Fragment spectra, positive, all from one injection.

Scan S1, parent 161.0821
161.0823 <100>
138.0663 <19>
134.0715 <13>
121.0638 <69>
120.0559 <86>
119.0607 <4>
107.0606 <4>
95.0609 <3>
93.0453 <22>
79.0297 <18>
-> Ion formula C8H9N4+; adduct and structure open. Confidence 1.00. RT 12.2 min.
Fragment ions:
79.0297 C4H3N2+ loss of C4H6N2
93.0453 C5H5N2+ loss of C3H4N2
107.0606 C6H7N2+ loss of C2H2N2
119.0607 C7H7N2+ loss of CH2N2
120.0559 C6H6N3+ loss of C2H3N
121.0638 C6H7N3+•
134.0715 C7H8N3+ loss of HCN
161.0823 C8H9N4+ (precursor)

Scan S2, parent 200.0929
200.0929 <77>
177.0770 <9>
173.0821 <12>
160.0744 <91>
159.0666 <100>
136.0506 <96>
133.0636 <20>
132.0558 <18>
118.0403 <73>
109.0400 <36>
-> Ion formula C10H10N5+; adduct and structure open. Confidence 0.93. RT 12.2 min.
Fragment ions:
118.0403 C6H4N3+ loss of C4H6N2
132.0558 C7H6N3+ loss of C3H4N2
133.0636 C7H7N3+•
159.0666 C8H7N4+ loss of C2H3N
160.0744 C8H8N4+•
173.0821 C9H9N4+ loss of HCN
200.0929 C10H10N5+ (precursor)

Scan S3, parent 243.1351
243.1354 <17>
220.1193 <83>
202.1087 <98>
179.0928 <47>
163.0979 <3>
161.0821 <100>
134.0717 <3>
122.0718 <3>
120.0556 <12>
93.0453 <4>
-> Ion formula C12H15N6+; adduct and structure open. Another ion of the same compound would help confirm this. Confidence 0.97. RT 12.2 min.
Fragment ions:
120.0556 C6H6N3+
161.0821 C8H9N4+ loss of C4H6N2
202.1087 C10H12N5+ loss of C2H3N
243.1354 C12H15N6+ (precursor)

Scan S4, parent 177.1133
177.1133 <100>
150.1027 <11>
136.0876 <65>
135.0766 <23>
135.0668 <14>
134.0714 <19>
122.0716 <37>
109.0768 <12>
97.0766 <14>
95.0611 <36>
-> Ion formula C9H13N4+; adduct and structure open. Confidence 1.00. RT 12.2 min.
Fragment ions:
95.0611 C5H7N2+ loss of C4H6N2
97.0766 C5H9N2+ loss of C4H4N2
109.0768 C6H9N2+ loss of C3H4N2
122.0716 C6H8N3+ loss of C3H5N
134.0714 C7H8N3+ loss of C2H5N
135.0668 C6H7N4+ loss of C3H6
136.0876 C7H10N3+ loss of C2H3N
150.1027 C8H12N3+ loss of HCN
177.1133 C9H13N4+ (precursor)

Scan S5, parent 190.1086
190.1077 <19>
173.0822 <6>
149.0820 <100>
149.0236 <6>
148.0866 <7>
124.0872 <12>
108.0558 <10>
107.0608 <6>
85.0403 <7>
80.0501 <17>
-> Ion formula C9H12N5+; adduct and structure open. Confidence 0.99. RT 12.2 min.
Fragment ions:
80.0501 C5H6N+
107.0608 C6H7N2+ loss of C3H5N3
108.0558 C5H6N3+ loss of C4H6N2
124.0872 C6H10N3+ loss of C3H2N2
148.0866 C8H10N3+ loss of CH2N2
149.0820 C7H9N4+ loss of C2H3N
173.0822 C9H9N4+ loss of NH3
190.1077 C9H12N5+ (precursor)

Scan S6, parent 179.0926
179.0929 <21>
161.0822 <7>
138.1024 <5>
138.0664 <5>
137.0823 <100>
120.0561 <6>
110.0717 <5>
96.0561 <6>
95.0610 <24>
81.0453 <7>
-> Ion formula C8H11N4O+; adduct and structure open. Confidence 0.96. RT 12.2 min.
Fragment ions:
81.0453 C4H5N2+ loss of C4H6N2O
95.0610 C5H7N2+ loss of C3H4N2O
96.0561 C4H6N3+ loss of C4H5NO
110.0717 C5H8N3+ loss of C3H3NO
120.0561 C6H6N3+ loss of C2H5NO
137.0823 C6H9N4+ loss of C2H2O
138.0664 C6H8N3O+ loss of C2H3N
161.0822 C8H9N4+ loss of H2O
179.0929 C8H11N4O+ (precursor)

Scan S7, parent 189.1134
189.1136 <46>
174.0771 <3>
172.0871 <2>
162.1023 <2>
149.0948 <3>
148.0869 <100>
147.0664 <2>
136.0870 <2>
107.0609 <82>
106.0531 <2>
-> Ion formula C10H13N4+; adduct and structure open. Confidence 0.99. RT 12.2 min.
Fragment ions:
107.0609 C6H7N2+ loss of C4H6N2
148.0869 C8H10N3+ loss of C2H3N
189.1136 C10H13N4+ (precursor)

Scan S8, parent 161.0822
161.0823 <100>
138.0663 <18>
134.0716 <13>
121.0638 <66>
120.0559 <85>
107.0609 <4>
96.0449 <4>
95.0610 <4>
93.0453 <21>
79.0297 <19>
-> Ion formula C8H9N4+; adduct and structure open. Confidence 1.00. RT 12.3 min.
Fragment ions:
79.0297 C4H3N2+ loss of C4H6N2
93.0453 C5H5N2+ loss of C3H4N2
95.0610 C5H7N2+ loss of C3H2N2
107.0609 C6H7N2+ loss of C2H2N2
120.0559 C6H6N3+ loss of C2H3N
121.0638 C6H7N3+•
134.0716 C7H8N3+ loss of HCN
161.0823 C8H9N4+ (precursor)

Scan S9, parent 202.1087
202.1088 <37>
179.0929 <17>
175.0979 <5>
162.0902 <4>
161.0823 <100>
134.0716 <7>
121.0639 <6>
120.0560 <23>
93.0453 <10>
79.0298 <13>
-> Ion formula C10H12N5+; adduct and structure open. Confidence 0.99. RT 12.3 min.
Fragment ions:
79.0298 C4H3N2+
93.0453 C5H5N2+
120.0560 C6H6N3+ loss of C4H6N2
134.0716 C7H8N3+ loss of C3H4N2
161.0823 C8H9N4+ loss of C2H3N
175.0979 C9H11N4+ loss of HCN
202.1088 C10H12N5+ (precursor)

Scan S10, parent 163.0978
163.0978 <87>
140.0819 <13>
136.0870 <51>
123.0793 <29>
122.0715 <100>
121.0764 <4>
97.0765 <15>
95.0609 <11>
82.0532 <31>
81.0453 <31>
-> Ion formula C8H11N4+; adduct and structure open. Confidence 1.00. RT 12.3 min.
Fragment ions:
81.0453 C4H5N2+ loss of C4H6N2
95.0609 C5H7N2+ loss of C3H4N2
97.0765 C5H9N2+ loss of C3H2N2
121.0764 C7H9N2+ loss of CH2N2
122.0715 C6H8N3+ loss of C2H3N
123.0793 C6H9N3+•
136.0870 C7H10N3+ loss of HCN
163.0978 C8H11N4+ (precursor)

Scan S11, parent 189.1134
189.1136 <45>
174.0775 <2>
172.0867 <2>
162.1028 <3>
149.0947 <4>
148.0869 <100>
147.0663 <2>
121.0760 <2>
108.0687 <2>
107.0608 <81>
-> Ion formula C10H13N4+; adduct and structure open. Confidence 0.99. RT 12.3 min.
Fragment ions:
107.0608 C6H7N2+ loss of C4H6N2
148.0869 C8H10N3+ loss of C2H3N
189.1136 C10H13N4+ (precursor)

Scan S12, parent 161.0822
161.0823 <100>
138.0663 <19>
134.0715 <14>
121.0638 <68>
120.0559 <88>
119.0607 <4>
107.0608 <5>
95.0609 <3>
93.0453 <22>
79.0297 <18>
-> Ion formula C8H9N4+; adduct and structure open. Confidence 1.00. RT 12.3 min.
Fragment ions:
79.0297 C4H3N2+ loss of C4H6N2
93.0453 C5H5N2+ loss of C3H4N2
107.0608 C6H7N2+ loss of C2H2N2
119.0607 C7H7N2+ loss of CH2N2
120.0559 C6H6N3+ loss of C2H3N
121.0638 C6H7N3+•
134.0715 C7H8N3+ loss of HCN
161.0823 C8H9N4+ (precursor)

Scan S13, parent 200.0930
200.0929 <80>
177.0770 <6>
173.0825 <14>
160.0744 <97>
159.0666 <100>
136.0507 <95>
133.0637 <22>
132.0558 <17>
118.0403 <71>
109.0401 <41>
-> Ion formula C10H10N5+; adduct and structure open. Confidence 0.93. RT 12.4 min.
Fragment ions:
118.0403 C6H4N3+ loss of C4H6N2
132.0558 C7H6N3+ loss of C3H4N2
133.0637 C7H7N3+•
159.0666 C8H7N4+ loss of C2H3N
160.0744 C8H8N4+•
173.0825 C9H9N4+ loss of HCN
200.0929 C10H10N5+ (precursor)

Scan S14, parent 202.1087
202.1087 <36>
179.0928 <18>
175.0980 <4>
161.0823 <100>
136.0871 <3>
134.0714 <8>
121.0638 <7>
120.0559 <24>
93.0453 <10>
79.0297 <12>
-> Ion formula C10H12N5+; adduct and structure open. Confidence 0.99. RT 12.4 min.
Fragment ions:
79.0297 C4H3N2+
93.0453 C5H5N2+
120.0559 C6H6N3+ loss of C4H6N2
134.0714 C7H8N3+ loss of C3H4N2
161.0823 C8H9N4+ loss of C2H3N
175.0980 C9H11N4+ loss of HCN
202.1087 C10H12N5+ (precursor)

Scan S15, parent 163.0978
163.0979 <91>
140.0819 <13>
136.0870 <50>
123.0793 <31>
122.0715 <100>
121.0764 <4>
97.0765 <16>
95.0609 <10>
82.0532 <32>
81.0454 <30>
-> Ion formula C8H11N4+; adduct and structure open. Confidence 1.00. RT 12.4 min.
Fragment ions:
81.0454 C4H5N2+ loss of C4H6N2
95.0609 C5H7N2+ loss of C3H4N2
97.0765 C5H9N2+ loss of C3H2N2
122.0715 C6H8N3+ loss of C2H3N
123.0793 C6H9N3+•
136.0870 C7H10N3+ loss of HCN
163.0979 C8H11N4+ (precursor)

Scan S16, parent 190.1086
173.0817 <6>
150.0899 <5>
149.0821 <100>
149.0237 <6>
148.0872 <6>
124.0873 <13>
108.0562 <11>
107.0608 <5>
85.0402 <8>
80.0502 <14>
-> Ion formula C9H12N5+; adduct and structure open. Confidence 0.99. RT 12.4 min.
Fragment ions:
80.0502 C5H6N+
107.0608 C6H7N2+ loss of C3H5N3
108.0562 C5H6N3+ loss of C4H6N2
124.0873 C6H10N3+ loss of C3H2N2
148.0872 C8H10N3+ loss of CH2N2
149.0821 C7H9N4+ loss of C2H3N

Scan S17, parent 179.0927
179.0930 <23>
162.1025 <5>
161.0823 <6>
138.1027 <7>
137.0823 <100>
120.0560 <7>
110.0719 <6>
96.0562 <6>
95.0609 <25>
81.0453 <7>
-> Ion formula C8H11N4O+; adduct and structure open. Confidence 0.96. RT 12.4 min.
Fragment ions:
81.0453 C4H5N2+ loss of C4H6N2O
95.0609 C5H7N2+ loss of C3H4N2O
96.0562 C4H6N3+ loss of C4H5NO
110.0719 C5H8N3+ loss of C3H3NO
120.0560 C6H6N3+ loss of C2H5NO
137.0823 C6H9N4+ loss of C2H2O
161.0823 C8H9N4+ loss of H2O
179.0930 C8H11N4O+ (precursor)

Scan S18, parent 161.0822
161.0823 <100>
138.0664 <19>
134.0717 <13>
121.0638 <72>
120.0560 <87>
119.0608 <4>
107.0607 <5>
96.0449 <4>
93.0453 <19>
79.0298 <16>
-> Ion formula C8H9N4+; adduct and structure open. Confidence 1.00. RT 12.4 min.
Fragment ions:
79.0298 C4H3N2+ loss of C4H6N2
93.0453 C5H5N2+ loss of C3H4N2
107.0607 C6H7N2+ loss of C2H2N2
119.0608 C7H7N2+ loss of CH2N2
120.0560 C6H6N3+ loss of C2H3N
121.0638 C6H7N3+•
134.0717 C7H8N3+ loss of HCN
161.0823 C8H9N4+ (precursor)

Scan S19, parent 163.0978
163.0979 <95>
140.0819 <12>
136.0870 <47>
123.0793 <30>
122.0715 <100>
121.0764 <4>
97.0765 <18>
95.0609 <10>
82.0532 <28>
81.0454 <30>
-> Ion formula C8H11N4+; adduct and structure open. Confidence 1.00. RT 12.5 min.
Fragment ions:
81.0454 C4H5N2+ loss of C4H6N2
95.0609 C5H7N2+ loss of C3H4N2
97.0765 C5H9N2+ loss of C3H2N2
121.0764 C7H9N2+ loss of CH2N2
122.0715 C6H8N3+ loss of C2H3N
123.0793 C6H9N3+•
136.0870 C7H10N3+ loss of HCN
163.0979 C8H11N4+ (precursor)

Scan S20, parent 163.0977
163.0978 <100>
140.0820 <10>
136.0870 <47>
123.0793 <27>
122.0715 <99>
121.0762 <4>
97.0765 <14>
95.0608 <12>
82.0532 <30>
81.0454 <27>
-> Ion formula C8H11N4+; adduct and structure open. Confidence 1.00. RT 12.6 min.
Fragment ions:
81.0454 C4H5N2+ loss of C4H6N2
95.0608 C5H7N2+ loss of C3H4N2
97.0765 C5H9N2+ loss of C3H2N2
122.0715 C6H8N3+ loss of C2H3N
123.0793 C6H9N3+•
136.0870 C7H10N3+ loss of HCN
163.0978 C8H11N4+ (precursor)

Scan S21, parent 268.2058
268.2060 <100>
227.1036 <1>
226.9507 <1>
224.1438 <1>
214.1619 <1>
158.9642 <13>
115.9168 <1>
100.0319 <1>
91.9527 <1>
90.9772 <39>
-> Unassigned. RT 12.6 min.

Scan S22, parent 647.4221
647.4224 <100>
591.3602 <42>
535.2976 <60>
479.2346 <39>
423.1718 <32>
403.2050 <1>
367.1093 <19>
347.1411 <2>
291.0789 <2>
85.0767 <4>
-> Unassigned. RT 12.6 min.

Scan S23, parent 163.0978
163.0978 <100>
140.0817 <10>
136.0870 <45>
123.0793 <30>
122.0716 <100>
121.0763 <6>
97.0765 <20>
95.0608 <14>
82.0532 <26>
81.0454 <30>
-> Ion formula C8H11N4+; adduct and structure open. Confidence 1.00. RT 12.7 min.
Fragment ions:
81.0454 C4H5N2+ loss of C4H6N2
95.0608 C5H7N2+ loss of C3H4N2
97.0765 C5H9N2+ loss of C3H2N2
121.0763 C7H9N2+ loss of CH2N2
122.0716 C6H8N3+ loss of C2H3N
123.0793 C6H9N3+•
136.0870 C7H10N3+ loss of HCN
163.0978 C8H11N4+ (precursor)

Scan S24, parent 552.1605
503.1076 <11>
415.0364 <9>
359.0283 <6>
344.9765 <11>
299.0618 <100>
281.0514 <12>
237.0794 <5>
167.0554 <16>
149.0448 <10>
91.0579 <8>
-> Unknown. RT 12.7 min.

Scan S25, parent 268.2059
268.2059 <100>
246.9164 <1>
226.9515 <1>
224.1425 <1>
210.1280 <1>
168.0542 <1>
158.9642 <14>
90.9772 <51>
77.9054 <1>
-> Not annotated. RT 12.8 min.

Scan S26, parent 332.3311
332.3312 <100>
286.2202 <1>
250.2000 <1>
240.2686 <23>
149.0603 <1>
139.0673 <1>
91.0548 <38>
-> Ion formula C23H42N+; adduct and structure open. Likely class: Benzene and substituted derivatives. Confidence 1.00. RT 12.9 min.
Fragment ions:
91.0548 C7H7+
240.2686 C16H34N+ loss of C7H8
332.3312 C23H42N+ (precursor)

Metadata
MS platform: Q Exactive
Run type: blank
Method: positive mode
Dataset: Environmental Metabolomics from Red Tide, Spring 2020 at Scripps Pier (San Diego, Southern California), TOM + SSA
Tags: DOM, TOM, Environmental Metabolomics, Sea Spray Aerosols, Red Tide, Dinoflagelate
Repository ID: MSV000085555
